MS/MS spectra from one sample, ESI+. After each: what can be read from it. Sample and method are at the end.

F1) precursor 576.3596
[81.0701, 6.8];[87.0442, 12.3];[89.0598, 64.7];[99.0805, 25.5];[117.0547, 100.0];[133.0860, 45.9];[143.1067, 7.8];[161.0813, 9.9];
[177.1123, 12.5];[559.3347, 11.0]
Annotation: Ion C25H54NO13+, likely [M+NH4]+ of C25H50O13; structure open. Retention time: 6.0 min.
Peak assignments: m/z 177.1123 C8H17O4+; m/z 161.0813 C7H13O4+; m/z 143.1067 C8H15O2+; m/z 133.0860 C6H13O3+; m/z 117.0547 C5H9O3+; m/z 99.0805 C6H11O+; m/z 89.0598 C4H9O2+; m/z 87.0442 C4H7O2+; m/z 81.0701 C6H9+

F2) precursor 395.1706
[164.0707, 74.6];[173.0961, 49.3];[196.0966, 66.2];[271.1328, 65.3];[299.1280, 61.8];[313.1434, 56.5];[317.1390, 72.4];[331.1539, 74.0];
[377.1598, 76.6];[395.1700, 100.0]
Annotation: Ion C20H27O8+, likely [M+H]+ of C20H26O8; structure open. Retention time: 6.1 min.
Peak assignments: m/z 395.1700 C20H27O8+ precursor; m/z 377.1598 C20H25O7+ (H2O lost); m/z 331.1539 C19H23O5+ (CH2O2 + H2O lost); m/z 317.1390 C18H21O5+ (C2H6O3 lost); m/z 313.1434 C19H21O4+ (CH6O4 lost); m/z 299.1280 C18H19O4+ (C2H8O4 lost); m/z 271.1328 C17H19O3+ (C3H8O5 lost); m/z 173.0961 C12H13O+

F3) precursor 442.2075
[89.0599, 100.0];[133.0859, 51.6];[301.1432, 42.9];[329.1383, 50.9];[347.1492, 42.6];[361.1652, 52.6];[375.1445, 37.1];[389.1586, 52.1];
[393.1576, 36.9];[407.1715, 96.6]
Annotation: The ion is C21H32NO9+. Retention time: 6.1 min.
Peak assignments: m/z 407.1715 C21H27O8+ (H2O + NH3 lost); m/z 389.1586 C21H25O7+ (2 H2O + NH3 lost); m/z 375.1445 C20H23O7+ (CH9NO2 lost); m/z 361.1652 C20H25O6+ (CH7NO3 lost); m/z 347.1492 C19H23O6+ (C2H9NO3 lost); m/z 329.1383 C19H21O5+ (C2H11NO4 lost); m/z 301.1432 C18H21O4+ (C3H11NO5 lost); m/z 133.0859 C6H13O3+; m/z 89.0599 C4H9O2+

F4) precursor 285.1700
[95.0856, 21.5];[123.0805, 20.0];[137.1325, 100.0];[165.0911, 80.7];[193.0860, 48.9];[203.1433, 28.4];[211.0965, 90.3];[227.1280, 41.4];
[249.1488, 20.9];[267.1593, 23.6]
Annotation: The ion is C15H25O5+. Retention time: 6.1 min.
Peak assignments: m/z 267.1593 C15H23O4+ (H2O lost); m/z 249.1488 C15H21O3+ (2 H2O lost); m/z 227.1280 C12H19O4+ (C3H6O lost); m/z 211.0965 C11H15O4+ (C4H10O lost); m/z 203.1433 C14H19O+ (CH6O4 lost); m/z 165.0911 C10H13O2+ (C5H12O3 lost); m/z 137.1325 C10H17+ (C5H8O5 lost); m/z 123.0805 C8H11O+ (C7H14O4 lost); m/z 95.0856 C7H11+ (C8H14O5 lost)

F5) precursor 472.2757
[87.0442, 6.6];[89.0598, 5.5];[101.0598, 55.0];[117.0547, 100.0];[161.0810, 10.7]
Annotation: Ion C20H42NO11+, likely [M+NH4]+ of C20H38O11; structure open. Retention time: 6.1 min.
Peak assignments: m/z 161.0810 C7H13O4+; m/z 117.0547 C5H9O3+; m/z 101.0598 C5H9O2+; m/z 89.0598 C4H9O2+; m/z 87.0442 C4H7O2+

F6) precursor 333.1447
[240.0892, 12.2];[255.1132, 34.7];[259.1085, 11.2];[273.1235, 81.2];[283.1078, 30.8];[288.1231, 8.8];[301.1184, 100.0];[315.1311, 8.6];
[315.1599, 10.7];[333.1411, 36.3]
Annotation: Ion C17H21N2O5+, likely [M+H]+ of C17H20N2O5; structure open. Retention time: 6.2 min.
Peak assignments: m/z 333.1411 C17H21N2O5+ precursor; m/z 301.1184 C16H17N2O4+ (CH4O lost); m/z 288.1231 C16H18NO4+ (CH3NO lost); m/z 283.1078 C16H15N2O3+ (CH6O2 lost); m/z 273.1235 C15H17N2O3+ (C2H4O2 lost); m/z 259.1085 C14H15N2O3+ (C3H6O2 lost); m/z 255.1132 C15H15N2O2+ (C2H6O3 lost); m/z 240.0892 C14H12N2O2+•

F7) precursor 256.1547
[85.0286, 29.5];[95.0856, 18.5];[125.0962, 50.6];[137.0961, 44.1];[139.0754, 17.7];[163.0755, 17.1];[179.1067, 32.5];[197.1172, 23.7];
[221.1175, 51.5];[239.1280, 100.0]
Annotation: Ion C13H22NO4+, likely [M+NH4]+ of C13H18O4; structure open. Retention time: 6.2 min.
Peak assignments: m/z 239.1280 C13H19O4+ (NH3 lost); m/z 221.1175 C13H17O3+ (H2O + NH3 lost); m/z 197.1172 C11H17O3+ (C2H5NO lost); m/z 179.1067 C11H15O2+ (C2H7NO2 lost); m/z 163.0755 C10H11O2+ (C3H11NO2 lost); m/z 139.0754 C8H11O2+ (C5H11NO2 lost); m/z 137.0961 C9H13O+ (C4H9NO3 lost); m/z 125.0962 C8H13O+ (C5H9NO3 lost); m/z 95.0856 C7H11+ (C6H11NO4 lost); m/z 85.0286 C4H5O2+ (C9H17NO2 lost)

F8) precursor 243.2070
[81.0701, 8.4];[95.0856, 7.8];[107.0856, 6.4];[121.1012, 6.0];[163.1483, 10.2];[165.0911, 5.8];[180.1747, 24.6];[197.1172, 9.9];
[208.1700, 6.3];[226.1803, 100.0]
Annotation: Ion C13H27N2O2+, likely [M+H]+ of C13H26N2O2; structure open. Class: Fatty Acyls. Retention time: 6.2 min.
Peak assignments: m/z 226.1803 C13H24NO2+ (NH3 lost); m/z 208.1700 C13H22NO+ (H2O + NH3 lost); m/z 180.1747 C12H22N+ (CH5NO2 lost); m/z 163.1483 C12H19+ (CH8N2O2 lost); m/z 121.1012 C9H13+ (C4H14N2O2 lost); m/z 107.0856 C8H11+ (C5H16N2O2 lost); m/z 95.0856 C7H11+ (C6H16N2O2 lost); m/z 81.0701 C6H9+ (C7H18N2O2 lost)
Ranked candidates for C13H26N2O2 [M+H]+: tridecanediamide, NC(=O)CCCCCCCCCCCC(N)=O 0.39; other 0.61

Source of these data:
Source given for the study: environmental samples
MS platform: Q Exactive
Preparation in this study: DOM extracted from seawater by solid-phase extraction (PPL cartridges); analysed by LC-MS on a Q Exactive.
Run details: setting: coral reef; material: coral reef seawater dissolved organic matter; extract: solid-phase extraction (PPL); method: Q Exactive LC-MS
Dataset: DOM - Curacao Coral Reef
Accession: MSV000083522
